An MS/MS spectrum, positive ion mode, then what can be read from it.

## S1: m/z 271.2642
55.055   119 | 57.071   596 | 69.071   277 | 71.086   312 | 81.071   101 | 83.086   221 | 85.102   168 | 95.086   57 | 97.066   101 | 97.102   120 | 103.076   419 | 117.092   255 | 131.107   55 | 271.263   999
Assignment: Ion C17H35O2+, likely [M+H]+ of C17H34O2; structure open. Class: Fatty Acyls. Estimated probability 0.98. It comes off at 3019 s.
Candidates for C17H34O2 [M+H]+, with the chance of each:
  Methyl hexadecanoate, CCCCCCCCCCCCCCCC(=O)OC: 38%
  something else: 62%
Peak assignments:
  55.055: C4H7+
  57.071: C4H9+
  69.071: C5H9+
  71.086: C5H11+
  81.071: C6H9+ (C11H26O2 lost)
  83.086: C6H11+ (C11H24O2 lost)
  85.102: C6H13+ (C11H22O2 lost)
  95.086: C7H11+ (C10H24O2 lost)
  97.066: C6H9O+ (C11H26O lost)
  97.102: C7H13+ (C10H22O2 lost)
  103.076: C5H11O2+ (C12H24 lost)
  117.092: C6H13O2+ (C11H22 lost)
  131.107: C7H15O2+ (C10H20 lost)
  271.263: C17H35O2+ precursor

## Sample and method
Organism or sample type: Streptomyces coelicolor
Acquired on: Diones UltiMate 3000
Preparation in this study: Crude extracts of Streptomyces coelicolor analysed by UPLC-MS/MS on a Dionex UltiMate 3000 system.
Study: Streptomyces data August 2019
Tags: Streptomyces
